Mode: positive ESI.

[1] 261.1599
244.1331 100 C15H18NO2+ (NH3 lost)
124.0760 52 C7H10NO+ (C8H11NO lost)
216.1384 49 C14H18NO+ (CH3NO lost)
136.0764 20 C8H10NO+ (C7H11NO lost)
176.1072 15 C11H14NO+ (C4H7NO lost)
149.0965 15 C10H13O+ (C5H8N2O lost)
70.0655 14 C4H8N+ (C11H13NO2 lost)
138.0918 14 C8H12NO+ (C7H9NO lost)
245.1370 12
261.1602 12 C15H21N2O2+ (precursor)
188.1073 10 C12H14NO+ (C3H7NO lost)
90.9767 10
216.1960 10
91.8892 10
101.0598 9 C5H9O2+ (C10H12N2 lost)
120.0812 9 C8H10N+ (C7H11NO2 lost)
243.1497 8 C15H19N2O+ (H2O lost)
107.0493 7 C7H7O+ (C8H14N2O lost)
73.0650 7 C4H9O+ (C11H12N2O lost)
149.0236 6
135.1171 5 C10H15+ (C5H6N2O2 lost)
217.1416 5
Ion C15H21N2O2+, likely [M+H]+ of C15H20N2O2; structure open. Estimated probability 0.72. It comes off at 3.6 min.

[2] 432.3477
414.3367 100 C27H44NO2+ (H2O lost)
326.1235 36
415.3405 33
112.0758 22 C6H10NO+
432.3477 12 C27H46NO3+ (precursor)
273.2215 10 C19H29O+ (C8H17NO2 lost)
293.2108 8 C18H29O3+ (C9H17N lost)
84.0810 7 C5H10N+
95.0855 7 C7H11+
327.1275 6
124.1125 5 C8H14N+
168.1021 4 C9H14NO2+
81.0700 4 C6H9+
414.2307 4
277.1441 4
241.8668 4
119.0860 4
161.1323 4
255.2476 3
270.0475 3
107.0858 3
126.0915 3
Ion C27H46NO3+, likely [M+H]+ of C27H45NO3; structure open. Class: Steroids and steroid derivatives. Estimated probability 0.92. It comes off at 3.6 min.
Ranked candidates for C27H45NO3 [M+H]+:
CC1CNC2C(C)C3C(CC4C5CCC6CC(O)CCC6(C)C5CCC43C)OC2(O)C1 (35%)
CC1CNC2(CC1O)OC1CC3C4CCC5CC(O)CCC5(C)C4CCC3(C)C1C2C (6%)
Peimine, CC1CCC2N(C1)CC1C3CC4C(CC(O)C5CC(O)CCC54C)C3CCC1C2(C)O (3%)
something else (56%)

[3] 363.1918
299.1392 100 C17H19N2O3+ (C2H8O2 lost)
166.0865 99 C9H12NO2+ (C10H15NO3 lost)
257.1285 88 C15H17N2O2+ (C4H10O3 lost)
148.0760 67 C9H10NO+
273.1597 35 C16H21N2O2+ (C3H6O3 lost)
300.1423 22
258.1324 19
291.1704 18 C16H23N2O3+ (C3H4O2 lost)
231.1494 15 C14H19N2O+ (C5H8O4 lost)
229.1335 14 C14H17N2O+ (C5H10O4 lost)
238.1074 13 C12H16NO4+ (C7H11NO lost)
317.1495 13 C17H21N2O4+ (C2H6O lost)
138.0918 12 C8H12NO+
194.0818 10 C10H12NO3+ (C9H15NO2 lost)
136.0760 10 C8H10NO+
271.1443 10 C16H19N2O2+ (C3H8O3 lost)
90.9768 8
95.0857 8 C7H11+
291.1950 7 C18H27O3+ (CN2O2 lost)
319.1656 7 C17H23N2O4+ (C2H4O lost)
345.1812 7 C19H25N2O4+ (H2O lost)
152.0708 7 C8H10NO2+
Ion C19H27N2O5+, likely [M+H]+ of C19H26N2O5; structure open. Estimated probability 0.87. It comes off at 3.6 min.

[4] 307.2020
182.1180 100 C10H16NO2+ (C7H11NO lost)
122.0967 36 C8H12N+ (C9H15NO3 lost)
247.1805 17 C15H23N2O+ (C2H4O2 lost)
164.1072 12 C10H14NO+ (C7H13NO2 lost)
307.2024 12 C17H27N2O3+ (precursor)
183.1213 11
126.0917 9 C7H12NO+ (C10H15NO2 lost)
95.0855 5 C7H11+
248.1837 5
124.0760 4 C7H10NO+ (C10H17NO2 lost)
83.0856 4 C6H11+
123.1000 4
81.0701 3
160.0795 3
55.0547 3
289.1912 3
164.0706 3
121.1014 3
273.1848 3
166.0869 3
291.1948 2
147.1171 2
Best ion formula, uncertain: C17H27N2O3+. Estimated probability 0.51. It comes off at 3.7 min.

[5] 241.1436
111.0806 100 C7H11O+ (C6H10O3 lost)
183.1020 93 C10H15O3+ (C3H6O lost)
195.1021 62 C11H15O3+ (C2H6O lost)
153.0912 58 C9H13O2+ (C4H8O2 lost)
107.0857 53 C8H11+ (C5H10O4 lost)
83.0857 24 C6H11+ (C7H10O4 lost)
95.0492 22 C6H7O+ (C7H14O3 lost)
95.0856 21 C7H11+ (C6H10O4 lost)
109.0649 21 C7H9O+ (C6H12O3 lost)
109.1015 19 C8H13+ (C5H8O4 lost)
93.0700 19 C7H9+ (C6H12O4 lost)
199.1336 19 C11H19O3+ (C2H2O lost)
184.1054 18
121.1015 18 C9H13+ (C4H8O4 lost)
91.0543 17 C7H7+ (C6H14O4 lost)
155.0705 16 C8H11O3+ (C5H10O lost)
126.0913 15
81.0702 14 C6H9+ (C7H12O4 lost)
125.0964 13 C8H13O+ (C5H8O3 lost)
84.0446 13
119.0859 12 C9H11+ (C4H10O4 lost)
223.1336 11 C13H19O3+ (H2O lost)
C13H21O4+ fits the precursor and fragments; [M+H]+ of C13H20O4. Structure not assigned. It comes off at 3.7 min.
